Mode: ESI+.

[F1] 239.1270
[Peak: 59.050, Intensity: 34 = C3H7O+ (C10H12O3 lost) / Peak: 89.060, Intensity: 6 = C4H9O2+ (C9H10O2 lost) / Peak: 91.055, Intensity: 7 = C7H7+ (C6H12O4 lost) / Peak: 103.076, Intensity: 7 = C5H11O2+ (C8H8O2 lost) / Peak: 105.033, Intensity: 100 = C7H5O+ (C6H14O3 lost) / Peak: 133.086, Intensity: 5 = C6H13O3+ (C7H6O lost) / Peak: 137.964, Intensity: 3 / Peak: 147.117, Intensity: 3 / Peak: 149.023, Intensity: 6 / Peak: 163.075, Intensity: 74 = C10H11O2+ (C3H8O2 lost) / Peak: 164.984, Intensity: 4 / Peak: 170.914, Intensity: 18 / Peak: 174.992, Intensity: 7 / Peak: 188.924, Intensity: 4 / Peak: 193.930, Intensity: 37 / Peak: 211.941, Intensity: 15 / Peak: 223.771, Intensity: 3]
Identity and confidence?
Likely formula C13H18O4 ([M+H]+, ion C13H19O4+). tR 132 s.
Candidates for C13H18O4 [M+H]+, with the chance of each: 2-[2-(2-methoxyethoxy)ethoxy]-1-phenylethanone, COCCOCCOCC(=O)c1ccccc1 (0.14); 1-(2-hydroxypropoxy)propan-2-yl benzoate, CC(O)COCC(C)OC(=O)c1ccccc1 (0.09); not listed (0.77)

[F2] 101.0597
[Peak: 53.039, Intensity: 8 = C4H5+ (CH4O2 lost) / Peak: 55.055, Intensity: 100 = C4H7+ (CH2O2 lost) / Peak: 56.965, Intensity: 37 / Peak: 57.034, Intensity: 5 = C3H5O+ (C2H4O lost) / Peak: 59.050, Intensity: 56 = C3H7O+ (C2H2O lost) / Peak: 60.045, Intensity: 7 / Peak: 73.029, Intensity: 5 = C3H5O2+ (C2H4 lost) / Peak: 74.061, Intensity: 11 / Peak: 74.097, Intensity: 19 / Peak: 79.018, Intensity: 10 / Peak: 83.050, Intensity: 100 = C5H7O+ (H2O lost) / Peak: 85.029, Intensity: 6 = C4H5O2+ (CH4 lost) / Peak: 88.024, Intensity: 5 / Peak: 89.002, Intensity: 4 / Peak: 101.060, Intensity: 99 = C5H9O2+ precursor]
Identity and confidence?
Composition C5H9O2+; not identified further. May be an in-source fragment. tR 137 s.

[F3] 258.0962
[Peak: 82.066, Intensity: 23 = C5H8N+ (C6H8O6 lost) / Peak: 85.029, Intensity: 23 = C4H5O2+ (C7H11NO4 lost) / Peak: 128.070, Intensity: 100 = C6H10NO2+ (C5H6O4 lost) / Peak: 131.034, Intensity: 7 = C5H7O4+ (C6H9NO2 lost) / Peak: 212.091, Intensity: 56 = C10H14NO4+ (CH2O2 lost) / Peak: 213.095, Intensity: 5 / Peak: 230.102, Intensity: 8 = C10H16NO5+ (CO lost) / Peak: 258.096, Intensity: 40 = C11H16NO6+ precursor]
Annotation?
Likely formula C11H15NO6 ([M+H]+, ion C11H16NO6+). Class: Carboxylic acids and derivatives. tR 139 s.
Candidates for C11H15NO6 [M+H]+, with the chance of each: 2-(2,7-dioxoazepan-1-yl)pentanedioic acid, O=C(O)CCC(C(=O)O)N1C(=O)CCCCC1=O (0.44); 2-(4-methyl-2,6-dioxopiperidin-1-yl)pentanedioic acid, CC1CC(=O)N(C(CCC(=O)O)C(=O)O)C(=O)C1 (0.08); not listed (0.48)

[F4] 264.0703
[Peak: 57.074, Intensity: 3 / Peak: 69.034, Intensity: 10 = C4H5O+ (C5H9NO7 lost) / Peak: 84.045, Intensity: 16 = C4H6NO+ (C5H8O7 lost) / Peak: 85.029, Intensity: 6 = C4H5O2+ (C5H9NO6 lost) / Peak: 88.039, Intensity: 5 = C3H6NO2+ (C6H8O6 lost) / Peak: 98.984, Intensity: 4 / Peak: 130.050, Intensity: 16 = C5H8NO3+ (C4H6O5 lost) / Peak: 147.065, Intensity: 5 = C6H11O4+ (C3H3NO4 lost) / Peak: 154.049, Intensity: 7 = C7H8NO3+ (C2H6O5 lost) / Peak: 154.941, Intensity: 19 / Peak: 172.059, Intensity: 4 / Peak: 172.952, Intensity: 5 / Peak: 182.044, Intensity: 100 = C8H8NO4+ (CH6O4 lost) / Peak: 191.036, Intensity: 7 / Peak: 191.794, Intensity: 4 / Peak: 200.055, Intensity: 32 = C8H10NO5+ (CH2O2 + H2O lost) / Peak: 218.065, Intensity: 34 = C8H12NO6+ (CH2O2 lost) / Peak: 228.050, Intensity: 6 = C9H10NO6+ (2 H2O lost)]
Identity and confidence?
Likely formula C9H13NO8 ([M+H]+, ion C9H14NO8+). Class: Carboxylic acids and derivatives. tR 140 s.

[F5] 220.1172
[Peak: 72.045, Intensity: 18 = C3H6NO+ (C6H12O4 lost) / Peak: 81.001, Intensity: 5 / Peak: 84.960, Intensity: 4 / Peak: 85.065, Intensity: 7 = C5H9O+ (C4H9NO4 lost) / Peak: 86.097, Intensity: 3 / Peak: 90.055, Intensity: 100 = C3H8NO2+ (C6H10O3 lost) / Peak: 95.049, Intensity: 3 = C6H7O+ (C3H11NO4 lost) / Peak: 98.024, Intensity: 6 = C4H4NO2+ (C5H14O3 lost) / Peak: 103.076, Intensity: 4 = C5H11O2+ (piece *C(O)C(C)(C)CO) / Peak: 116.034, Intensity: 14 = C4H6NO3+ (piece *C(=O)NCCC(=O)O) / Peak: 124.076, Intensity: 11 = C7H10NO+ (C2H8O4 lost) / Peak: 156.065, Intensity: 4 / Peak: 166.086, Intensity: 3 = C9H12NO2+ (3 H2O lost) / Peak: 174.076, Intensity: 4 / Peak: 174.113, Intensity: 4 = C8H16NO3+ (CH2O2 lost) / Peak: 175.064, Intensity: 3 / Peak: 184.096, Intensity: 42 / Peak: 202.106, Intensity: 60 = C9H16NO4+ (H2O lost) / Peak: 203.108, Intensity: 3 / Peak: 220.117, Intensity: 32 = C9H18NO5+ precursor]
Best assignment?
[M+H]+ of pantothenic acid (C9H17NO5); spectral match. CC(C)(CO)C(O)C(=O)NCCC(=O)O Stereochemistry is not determined. (Organic oxygen compounds / Organooxygen compounds). tR 141 s.

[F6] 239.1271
[Peak: 59.050, Intensity: 34 = C3H7O+ (C10H12O3 lost) / Peak: 68.997, Intensity: 4 / Peak: 81.070, Intensity: 4 / Peak: 89.060, Intensity: 9 = C4H9O2+ (C9H10O2 lost) / Peak: 90.020, Intensity: 4 / Peak: 91.055, Intensity: 5 = C7H7+ (C6H12O4 lost) / Peak: 103.076, Intensity: 7 = C5H11O2+ (C8H8O2 lost) / Peak: 105.033, Intensity: 100 = C7H5O+ (C6H14O3 lost) / Peak: 119.085, Intensity: 4 = C9H11+ (C4H8O4 lost) / Peak: 137.059, Intensity: 3 / Peak: 149.022, Intensity: 7 / Peak: 163.075, Intensity: 83 = C10H11O2+ (C3H8O2 lost) / Peak: 170.914, Intensity: 8 / Peak: 172.065, Intensity: 4 / Peak: 188.924, Intensity: 7 / Peak: 193.929, Intensity: 42 / Peak: 211.940, Intensity: 16 / Peak: 215.936, Intensity: 4]
Which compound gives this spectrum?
Likely formula C13H18O4 ([M+H]+, ion C13H19O4+). tR 145 s.
Candidates for C13H18O4 [M+H]+, with the chance of each: 2-[2-(2-methoxyethoxy)ethoxy]-1-phenylethanone, COCCOCCOCC(=O)c1ccccc1 (0.14); 1-(2-hydroxypropoxy)propan-2-yl benzoate, CC(O)COCC(C)OC(=O)c1ccccc1 (0.09); not listed (0.77)

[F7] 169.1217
[Peak: 67.055, Intensity: 6 = C5H7+ (C5H10O2 lost) / Peak: 69.034, Intensity: 8 = C4H5O+ (C6H12O lost) / Peak: 79.055, Intensity: 8 = C6H7+ (C4H10O2 lost) / Peak: 81.070, Intensity: 38 = C6H9+ (C4H8O2 lost) / Peak: 91.054, Intensity: 7 = C7H7+ (C3H10O2 lost) / Peak: 93.070, Intensity: 65 = C7H9+ (C3H8O2 lost) / Peak: 95.049, Intensity: 6 = C6H7O+ (C4H10O lost) / Peak: 95.086, Intensity: 26 = C7H11+ (C3H6O2 lost) / Peak: 99.044, Intensity: 7 = C5H7O2+ (C5H10 lost) / Peak: 105.070, Intensity: 10 = C8H9+ (C2H8O2 lost) / Peak: 107.085, Intensity: 100 = C8H11+ (C2H6O2 lost) / Peak: 109.029, Intensity: 6 / Peak: 109.064, Intensity: 30 = C7H9O+ (C3H8O lost) / Peak: 109.101, Intensity: 51 = C8H13+ (C2H4O2 lost) / Peak: 123.080, Intensity: 8 = C8H11O+ (C2H6O lost) / Peak: 123.116, Intensity: 57 = C9H15+ (CH2O2 lost) / Peak: 128.951, Intensity: 21 / Peak: 133.101, Intensity: 45 = C10H13+ (2 H2O lost) / Peak: 133.927, Intensity: 8 / Peak: 151.111, Intensity: 37 = C10H15O+ (H2O lost) / Peak: 152.115, Intensity: 6 / Peak: 169.122, Intensity: 7 = C10H17O2+ precursor]
Annotation?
Likely formula C10H16O2 ([M+H]+, ion C10H17O2+). tR 146 s.

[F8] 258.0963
[Peak: 82.065, Intensity: 25 = C5H8N+ (C6H8O6 lost) / Peak: 85.029, Intensity: 20 = C4H5O2+ (C7H11NO4 lost) / Peak: 128.070, Intensity: 100 = C6H10NO2+ (C5H6O4 lost) / Peak: 129.074, Intensity: 5 / Peak: 131.034, Intensity: 5 = C5H7O4+ (C6H9NO2 lost) / Peak: 148.076, Intensity: 4 = C9H10NO+ (C2H6O5 lost) / Peak: 166.086, Intensity: 5 = C9H12NO2+ (C2H4O4 lost) / Peak: 212.091, Intensity: 57 = C10H14NO4+ (CH2O2 lost) / Peak: 213.095, Intensity: 4 / Peak: 230.101, Intensity: 9 = C10H16NO5+ (CO lost) / Peak: 258.097, Intensity: 40 = C11H16NO6+ precursor]
Best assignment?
Likely formula C11H15NO6 ([M+H]+, ion C11H16NO6+). Class: Carboxylic acids and derivatives. tR 150 s.
Candidates for C11H15NO6 [M+H]+, with the chance of each: 2-(2,7-dioxoazepan-1-yl)pentanedioic acid, O=C(O)CCC(C(=O)O)N1C(=O)CCCCC1=O (0.44); 2-(4-methyl-2,6-dioxopiperidin-1-yl)pentanedioic acid, CC1CC(=O)N(C(CCC(=O)O)C(=O)O)C(=O)C1 (0.08); not listed (0.48)

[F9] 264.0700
[Peak: 69.034, Intensity: 7 = C4H5O+ (C5H9NO7 lost) / Peak: 76.987, Intensity: 6 = CHO4+ (C8H13NO4 lost) / Peak: 79.886, Intensity: 5 / Peak: 84.045, Intensity: 6 = C4H6NO+ (C5H8O7 lost) / Peak: 87.044, Intensity: 6 = C4H7O2+ (C5H7NO6 lost) / Peak: 87.913, Intensity: 6 / Peak: 130.050, Intensity: 9 = C5H8NO3+ (C4H6O5 lost) / Peak: 182.044, Intensity: 100 = C8H8NO4+ (CH6O4 lost) / Peak: 183.047, Intensity: 6 / Peak: 200.055, Intensity: 29 = C8H10NO5+ (CH2O2 + H2O lost) / Peak: 200.984, Intensity: 11 / Peak: 216.986, Intensity: 7 / Peak: 218.066, Intensity: 14 = C8H12NO6+ (CH2O2 lost)]
Best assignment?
Likely formula C9H13NO8 ([M+H]+, ion C9H14NO8+). Class: Carboxylic acids and derivatives. tR 150 s.

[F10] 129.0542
[Peak: 55.055, Intensity: 26 = C4H7+ (C2H2O3 lost) / Peak: 59.050, Intensity: 30 = C3H7O+ (C3H2O2 lost) / Peak: 68.998, Intensity: 7 = C3HO2+ (C3H8O lost) / Peak: 69.034, Intensity: 4 / Peak: 69.070, Intensity: 44 / Peak: 70.942, Intensity: 3 / Peak: 71.050, Intensity: 22 = C4H7O+ (C2H2O2 lost) / Peak: 73.065, Intensity: 10 = C4H9O+ (C2O2 lost) / Peak: 74.931, Intensity: 10 / Peak: 78.997, Intensity: 3 / Peak: 83.049, Intensity: 9 = C5H7O+ (CH2O2 lost) / Peak: 83.086, Intensity: 29 / Peak: 84.044, Intensity: 3 / Peak: 84.081, Intensity: 4 / Peak: 87.044, Intensity: 100 = C4H7O2+ (C2H2O lost) / Peak: 88.076, Intensity: 15 / Peak: 92.900, Intensity: 6 / Peak: 101.060, Intensity: 3 / Peak: 111.044, Intensity: 91 = C6H7O2+ (H2O lost) / Peak: 111.080, Intensity: 14 / Peak: 111.117, Intensity: 7 / Peak: 129.054, Intensity: 47 = C6H9O3+ precursor]
Identity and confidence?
Composition C6H9O3+; not identified further. tR 155 s.

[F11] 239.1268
[Peak: 59.050, Intensity: 32 = C3H7O+ (C10H12O3 lost) / Peak: 89.060, Intensity: 7 = C4H9O2+ (C9H10O2 lost) / Peak: 91.054, Intensity: 8 = C7H7+ (C6H12O4 lost) / Peak: 103.075, Intensity: 14 = C5H11O2+ (C8H8O2 lost) / Peak: 105.034, Intensity: 100 = C7H5O+ (C6H14O3 lost) / Peak: 113.931, Intensity: 5 / Peak: 149.060, Intensity: 5 = C9H9O2+ (C4H10O2 lost) / Peak: 154.941, Intensity: 4 / Peak: 163.075, Intensity: 78 = C10H11O2+ (C3H8O2 lost) / Peak: 170.914, Intensity: 5 / Peak: 185.012, Intensity: 7 / Peak: 193.930, Intensity: 14 / Peak: 203.023, Intensity: 8 / Peak: 211.940, Intensity: 4 / Peak: 215.937, Intensity: 4 / Peak: 217.028, Intensity: 5]
What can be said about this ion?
Likely formula C13H18O4 ([M+H]+, ion C13H19O4+). tR 155 s.
Candidates for C13H18O4 [M+H]+, with the chance of each: 2-[2-(2-methoxyethoxy)ethoxy]-1-phenylethanone, COCCOCCOCC(=O)c1ccccc1 (0.14); 1-(2-hydroxypropoxy)propan-2-yl benzoate, CC(O)COCC(C)OC(=O)c1ccccc1 (0.09); not listed (0.77)

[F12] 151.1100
[Peak: 59.050, Intensity: 22 = C3H7O+ (C7H8 lost) / Peak: 67.055, Intensity: 4 / Peak: 73.065, Intensity: 100 = C4H9O+ (C6H6 lost) / Peak: 74.931, Intensity: 21 / Peak: 81.070, Intensity: 14 = C6H9+ (C4H6O lost) / Peak: 89.060, Intensity: 79 / Peak: 91.054, Intensity: 10 = C7H7+ (C3H8O lost) / Peak: 92.900, Intensity: 10 / Peak: 93.070, Intensity: 30 = C7H9+ (C3H6O lost) / Peak: 95.049, Intensity: 5 = C6H7O+ (C4H8 lost) / Peak: 95.086, Intensity: 13 = C7H11+ (C3H4O lost) / Peak: 105.070, Intensity: 12 = C8H9+ (C2H6O lost) / Peak: 107.085, Intensity: 47 = C8H11+ (C2H4O lost) / Peak: 109.065, Intensity: 60 = C7H9O+ (C3H6 lost) / Peak: 109.101, Intensity: 18 = C8H13+ (C2H2O lost) / Peak: 117.091, Intensity: 21 / Peak: 123.080, Intensity: 13 = C8H11O+ (C2H4 lost) / Peak: 123.117, Intensity: 10 = C9H15+ (CO lost) / Peak: 133.101, Intensity: 18 = C10H13+ (H2O lost) / Peak: 133.926, Intensity: 18 / Peak: 135.101, Intensity: 36 / Peak: 151.111, Intensity: 32 = C10H15O+ precursor]
Which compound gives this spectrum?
Composition C10H15O+; not identified further. tR 156 s.

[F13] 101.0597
[Peak: 55.055, Intensity: 100 = C4H7+ (CH2O2 lost) / Peak: 56.965, Intensity: 27 / Peak: 57.070, Intensity: 7 = C4H9+ (CO2 lost) / Peak: 59.050, Intensity: 41 = C3H7O+ (C2H2O lost) / Peak: 59.061, Intensity: 7 / Peak: 70.013, Intensity: 4 / Peak: 74.060, Intensity: 18 / Peak: 74.097, Intensity: 9 / Peak: 83.049, Intensity: 89 = C5H7O+ (H2O lost) / Peak: 84.053, Intensity: 3 / Peak: 84.960, Intensity: 4 / Peak: 85.029, Intensity: 5 = C4H5O2+ (CH4 lost) / Peak: 88.023, Intensity: 4 / Peak: 92.993, Intensity: 4 / Peak: 93.920, Intensity: 3 / Peak: 101.060, Intensity: 92 = C5H9O2+ precursor]
Annotation?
Likely formula C5H8O2 ([M+H]+, ion C5H9O2+). tR 164 s.
Candidates for C5H8O2 [M+H]+, with the chance of each: Acetylacetone, CC(=O)CC(C)=O (0.35); 4-Oxopentanal, CC(=O)CCC=O (0.10); Glutaraldehyde, O=CCCCC=O (0.09); not listed (0.46)

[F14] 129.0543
[Peak: 55.018, Intensity: 3 / Peak: 55.055, Intensity: 25 = C4H7+ (C2H2O3 lost) / Peak: 57.071, Intensity: 3 / Peak: 59.050, Intensity: 36 = C3H7O+ (C3H2O2 lost) / Peak: 68.998, Intensity: 3 / Peak: 69.070, Intensity: 45 / Peak: 70.942, Intensity: 3 / Peak: 71.050, Intensity: 18 = C4H7O+ (C2H2O2 lost) / Peak: 73.065, Intensity: 11 = C4H9O+ (C2O2 lost) / Peak: 74.931, Intensity: 8 / Peak: 83.049, Intensity: 8 = C5H7O+ (CH2O2 lost) / Peak: 83.086, Intensity: 28 / Peak: 84.081, Intensity: 3 / Peak: 87.044, Intensity: 100 = C4H7O2+ (C2H2O lost) / Peak: 88.076, Intensity: 13 / Peak: 92.901, Intensity: 8 / Peak: 110.911, Intensity: 3 / Peak: 111.044, Intensity: 92 = C6H7O2+ (H2O lost) / Peak: 111.080, Intensity: 16 / Peak: 111.117, Intensity: 6 / Peak: 112.047, Intensity: 3 / Peak: 129.054, Intensity: 45 = C6H9O3+ precursor]
What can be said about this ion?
Likely formula C6H8O3 ([M+H]+, ion C6H9O3+). tR 165 s.

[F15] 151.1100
[Peak: 59.050, Intensity: 16 = C3H7O+ (C7H8 lost) / Peak: 73.065, Intensity: 100 = C4H9O+ (C6H6 lost) / Peak: 74.931, Intensity: 10 / Peak: 81.070, Intensity: 15 = C6H9+ (C4H6O lost) / Peak: 89.060, Intensity: 73 / Peak: 91.055, Intensity: 5 = C7H7+ (C3H8O lost) / Peak: 92.901, Intensity: 9 / Peak: 93.070, Intensity: 33 = C7H9+ (C3H6O lost) / Peak: 95.049, Intensity: 4 = C6H7O+ (C4H8 lost) / Peak: 95.086, Intensity: 12 = C7H11+ (C3H4O lost) / Peak: 105.070, Intensity: 12 = C8H9+ (C2H6O lost) / Peak: 107.085, Intensity: 52 = C8H11+ (C2H4O lost) / Peak: 109.065, Intensity: 39 = C7H9O+ (C3H6 lost) / Peak: 109.101, Intensity: 16 = C8H13+ (C2H2O lost) / Peak: 117.091, Intensity: 15 / Peak: 123.080, Intensity: 13 = C8H11O+ (C2H4 lost) / Peak: 123.117, Intensity: 4 = C9H15+ (CO lost) / Peak: 133.007, Intensity: 4 / Peak: 133.101, Intensity: 15 = C10H13+ (H2O lost) / Peak: 133.927, Intensity: 12 / Peak: 135.101, Intensity: 39 / Peak: 151.111, Intensity: 28 = C10H15O+ precursor]
What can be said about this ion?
Composition C10H15O+; not identified further. tR 168 s.

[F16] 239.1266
[Peak: 59.050, Intensity: 32 = C3H7O+ (C10H12O3 lost) / Peak: 69.070, Intensity: 4 = C5H9+ (C8H10O4 lost) / Peak: 81.070, Intensity: 4 = C6H9+ (C7H10O4 lost) / Peak: 89.060, Intensity: 5 = C4H9O2+ (C9H10O2 lost) / Peak: 91.054, Intensity: 7 = C7H7+ (C6H12O4 lost) / Peak: 95.049, Intensity: 3 / Peak: 95.086, Intensity: 6 = C7H11+ (C6H8O4 lost) / Peak: 103.075, Intensity: 4 / Peak: 105.033, Intensity: 100 = C7H5O+ (C6H14O3 lost) / Peak: 113.929, Intensity: 3 / Peak: 149.023, Intensity: 5 / Peak: 163.074, Intensity: 86 = C10H11O2+ (C3H8O2 lost) / Peak: 185.011, Intensity: 4 / Peak: 193.928, Intensity: 3 / Peak: 202.985, Intensity: 4 / Peak: 211.939, Intensity: 4]
Identity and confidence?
Likely formula C13H18O4 ([M+H]+, ion C13H19O4+). tR 168 s.
Candidates for C13H18O4 [M+H]+, with the chance of each: 2-[2-(2-methoxyethoxy)ethoxy]-1-phenylethanone, COCCOCCOCC(=O)c1ccccc1 (0.14); 1-(2-hydroxypropoxy)propan-2-yl benzoate, CC(O)COCC(C)OC(=O)c1ccccc1 (0.09); not listed (0.77)

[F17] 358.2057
[Peak: 72.081, Intensity: 42 = C4H10N+ / Peak: 73.047, Intensity: 4 / Peak: 91.055, Intensity: 13 / Peak: 114.102, Intensity: 95 = C5H12N3+ / Peak: 149.023, Intensity: 5 / Peak: 196.096, Intensity: 3 / Peak: 200.091, Intensity: 38 = C9H14NO4+ (C6H14N4O lost) / Peak: 205.818, Intensity: 3 / Peak: 244.213, Intensity: 5 = C11H26N5O+ (C4H2O4 lost) / Peak: 299.159, Intensity: 19 / Peak: 310.339, Intensity: 3 / Peak: 330.212, Intensity: 13 / Peak: 341.182, Intensity: 4 = C15H25N4O5+ (NH3 lost) / Peak: 358.207, Intensity: 100 = C15H28N5O5+ precursor]
What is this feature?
Level 3: C15H27N5O5 | [M+H]+ | 3-[[(2S)-1-(4-carbamimidamidobutylamino)-4-methyl-1-oxopentan-2-yl]carbamoyl]oxirane-2-carboxylic acid or isomer | CC(C)CC(N=C(O)C1OC1C(=O)O)C(O)=NCCCCNC(=N)N. tR 170 s.

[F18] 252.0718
[Peak: 59.050, Intensity: 23 = C3H7O+ (C6H3N5O3 lost) / Peak: 90.020, Intensity: 4 / Peak: 98.984, Intensity: 8 / Peak: 101.060, Intensity: 6 / Peak: 113.933, Intensity: 4 / Peak: 113.964, Intensity: 26 / Peak: 120.057, Intensity: 20 / Peak: 131.069, Intensity: 4 / Peak: 136.061, Intensity: 6 / Peak: 149.023, Intensity: 100 / Peak: 150.026, Intensity: 8 / Peak: 152.852, Intensity: 4 / Peak: 162.078, Intensity: 5 = C7H8N5+ (C2H2O4 lost) / Peak: 164.962, Intensity: 5 / Peak: 233.945, Intensity: 4 / Peak: 252.071, Intensity: 8 = C9H10N5O4+ precursor]
Which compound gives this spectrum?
Level 4: C9H9N5O4 | [M+H]+. tR 170 s.

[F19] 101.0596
[Peak: 55.055, Intensity: 98 = C4H7+ (CH2O2 lost) / Peak: 56.965, Intensity: 46 / Peak: 57.070, Intensity: 7 = C4H9+ (CO2 lost) / Peak: 58.066, Intensity: 5 / Peak: 59.050, Intensity: 56 = C3H7O+ (C2H2O lost) / Peak: 60.958, Intensity: 5 / Peak: 70.907, Intensity: 5 / Peak: 74.060, Intensity: 20 / Peak: 74.097, Intensity: 9 / Peak: 79.018, Intensity: 6 / Peak: 83.049, Intensity: 100 = C5H7O+ (H2O lost) / Peak: 84.960, Intensity: 5 / Peak: 85.029, Intensity: 7 = C4H5O2+ (CH4 lost) / Peak: 101.060, Intensity: 95 = C5H9O2+ precursor]
Which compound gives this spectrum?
Likely formula C5H8O2 ([M+H]+, ion C5H9O2+). tR 175 s.
Candidates for C5H8O2 [M+H]+, with the chance of each: Acetylacetone, CC(=O)CC(C)=O (0.35); 4-Oxopentanal, CC(=O)CCC=O (0.10); Glutaraldehyde, O=CCCCC=O (0.09); not listed (0.46)

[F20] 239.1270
[Peak: 59.050, Intensity: 36 = C3H7O+ (C10H12O3 lost) / Peak: 89.060, Intensity: 5 = C4H9O2+ (C9H10O2 lost) / Peak: 91.054, Intensity: 6 = C7H7+ (C6H12O4 lost) / Peak: 95.086, Intensity: 5 = C7H11+ (C6H8O4 lost) / Peak: 103.075, Intensity: 4 / Peak: 105.033, Intensity: 100 = C7H5O+ (C6H14O3 lost) / Peak: 119.086, Intensity: 6 = C9H11+ (C4H8O4 lost) / Peak: 149.023, Intensity: 4 / Peak: 149.982, Intensity: 4 / Peak: 163.075, Intensity: 67 = C10H11O2+ (C3H8O2 lost) / Peak: 170.914, Intensity: 4 / Peak: 193.930, Intensity: 7]
What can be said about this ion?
Likely formula C13H18O4 ([M+H]+, ion C13H19O4+). tR 180 s.
Candidates for C13H18O4 [M+H]+, with the chance of each: 2-[2-(2-methoxyethoxy)ethoxy]-1-phenylethanone, COCCOCCOCC(=O)c1ccccc1 (0.14); 1-(2-hydroxypropoxy)propan-2-yl benzoate, CC(O)COCC(C)OC(=O)c1ccccc1 (0.09); not listed (0.77)

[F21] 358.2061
[Peak: 72.081, Intensity: 25 = C4H10N+ / Peak: 73.047, Intensity: 3 / Peak: 91.055, Intensity: 6 / Peak: 114.102, Intensity: 74 = C5H12N3+ / Peak: 115.086, Intensity: 6 = C5H11N2O+ / Peak: 143.182, Intensity: 3 / Peak: 200.091, Intensity: 30 = C7H12N4O3+• / Peak: 210.939, Intensity: 3 / Peak: 211.909, Intensity: 4 / Peak: 299.159, Intensity: 6 / Peak: 316.183, Intensity: 3 / Peak: 330.208, Intensity: 5 / Peak: 341.180, Intensity: 5 / Peak: 358.207, Intensity: 100 = C15H28N5O5+ precursor]
Which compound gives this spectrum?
C15H27N5O5, [M+H]+: 3-[[(2S)-1-(4-carbamimidamidobutylamino)-4-methyl-1-oxopentan-2-yl]carbamoyl]oxirane-2-carboxylic acid or an isomer (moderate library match). CC(C)CC(N=C(O)C1OC1C(=O)O)C(O)=NCCCCNC(=N)N. Class: Epoxides. tR 180 s.

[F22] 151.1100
[Peak: 59.050, Intensity: 22 = C3H7O+ (C7H8 lost) / Peak: 73.065, Intensity: 100 = C4H9O+ (C6H6 lost) / Peak: 74.931, Intensity: 5 / Peak: 81.070, Intensity: 15 = C6H9+ (C4H6O lost) / Peak: 89.060, Intensity: 75 / Peak: 91.054, Intensity: 9 = C7H7+ (C3H8O lost) / Peak: 93.070, Intensity: 32 = C7H9+ (C3H6O lost) / Peak: 95.086, Intensity: 14 = C7H11+ (C3H4O lost) / Peak: 105.070, Intensity: 12 = C8H9+ (C2H6O lost) / Peak: 107.086, Intensity: 47 = C8H11+ (C2H4O lost) / Peak: 109.065, Intensity: 43 = C7H9O+ (C3H6 lost) / Peak: 109.101, Intensity: 19 = C8H13+ (C2H2O lost) / Peak: 117.091, Intensity: 16 / Peak: 123.080, Intensity: 14 = C8H11O+ (C2H4 lost) / Peak: 123.117, Intensity: 13 = C9H15+ (CO lost) / Peak: 128.019, Intensity: 6 / Peak: 132.958, Intensity: 10 / Peak: 133.007, Intensity: 5 / Peak: 133.101, Intensity: 17 = C10H13+ (H2O lost) / Peak: 133.927, Intensity: 10 / Peak: 135.101, Intensity: 37 / Peak: 151.111, Intensity: 30 = C10H15O+ precursor]
Identity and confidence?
Composition C10H15O+; not identified further. tR 180 s.

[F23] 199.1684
[Peak: 55.055, Intensity: 6 = C4H7+ (C8H16O2 lost) / Peak: 69.070, Intensity: 100 = C5H9+ (C7H14O2 lost) / Peak: 74.097, Intensity: 16 / Peak: 83.086, Intensity: 7 = C6H11+ (C6H12O2 lost) / Peak: 100.076, Intensity: 4 / Peak: 107.085, Intensity: 5 = C8H11+ (C4H12O2 lost) / Peak: 111.117, Intensity: 50 = C8H15+ (C4H8O2 lost) / Peak: 128.950, Intensity: 4 / Peak: 130.966, Intensity: 8]
What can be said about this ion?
Likely formula C12H22O2 ([M+H]+, ion C12H23O2+). tR 184 s.

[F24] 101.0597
[Peak: 53.039, Intensity: 4 = C4H5+ (CH4O2 lost) / Peak: 55.055, Intensity: 85 = C4H7+ (CH2O2 lost) / Peak: 56.966, Intensity: 31 / Peak: 57.070, Intensity: 8 = C4H9+ (CO2 lost) / Peak: 59.050, Intensity: 56 = C3H7O+ (C2H2O lost) / Peak: 59.061, Intensity: 9 / Peak: 60.045, Intensity: 4 / Peak: 72.008, Intensity: 4 / Peak: 73.065, Intensity: 7 = C4H9O+ (CO lost) / Peak: 74.061, Intensity: 18 / Peak: 74.097, Intensity: 18 / Peak: 79.018, Intensity: 7 / Peak: 80.025, Intensity: 5 / Peak: 83.050, Intensity: 100 = C5H7O+ (H2O lost) / Peak: 84.960, Intensity: 5 / Peak: 88.023, Intensity: 4 / Peak: 89.060, Intensity: 5 / Peak: 101.060, Intensity: 90 = C5H9O2+ precursor]
What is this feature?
Likely formula C5H8O2 ([M+H]+, ion C5H9O2+). tR 186 s.
Candidates for C5H8O2 [M+H]+, with the chance of each: Acetylacetone, CC(=O)CC(C)=O (0.35); 4-Oxopentanal, CC(=O)CCC=O (0.10); Glutaraldehyde, O=CCCCC=O (0.09); not listed (0.46)

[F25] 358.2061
[Peak: 72.081, Intensity: 31 = C4H10N+ / Peak: 91.054, Intensity: 13 / Peak: 114.102, Intensity: 91 = C5H12N3+ (piece *CCCCNC(=N)N) / Peak: 115.086, Intensity: 3 = C5H11N2O+ / Peak: 149.023, Intensity: 9 / Peak: 200.091, Intensity: 27 = C9H14NO4+ (piece *C(CC(C)C)N=C(O)C1OC1C(=O)O) / Peak: 244.213, Intensity: 4 = C11H26N5O+ (C4H2O4 lost) / Peak: 298.176, Intensity: 3 = C14H24N3O4+ (CH4N2O lost) / Peak: 299.159, Intensity: 15 = C14H23N2O5+ (piece *CCCCN=C(O)C(CC(C)C)N=C(O)C1OC1C(=O)O) / Peak: 316.186, Intensity: 3 = C14H26N3O5+ (CH2N2 lost) / Peak: 330.211, Intensity: 9 / Peak: 341.180, Intensity: 4 / Peak: 358.207, Intensity: 100 = C15H28N5O5+ precursor]
Annotation?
[M+H]+ of 3-[[(2S)-1-(4-carbamimidamidobutylamino)-4-methyl-1-oxopentan-2-yl]carbamoyl]oxirane-2-carboxylic acid (C15H27N5O5); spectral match. CC(C)CC(N=C(O)C1OC1C(=O)O)C(O)=NCCCCNC(=N)N Stereochemistry is not determined. (Organoheterocyclic compounds / Epoxides). tR 190 s.

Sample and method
Organisms in the study include: Bacteria, Fungi
MS platform: Q Exactive Plus
Material: building material coupon swab
Setting: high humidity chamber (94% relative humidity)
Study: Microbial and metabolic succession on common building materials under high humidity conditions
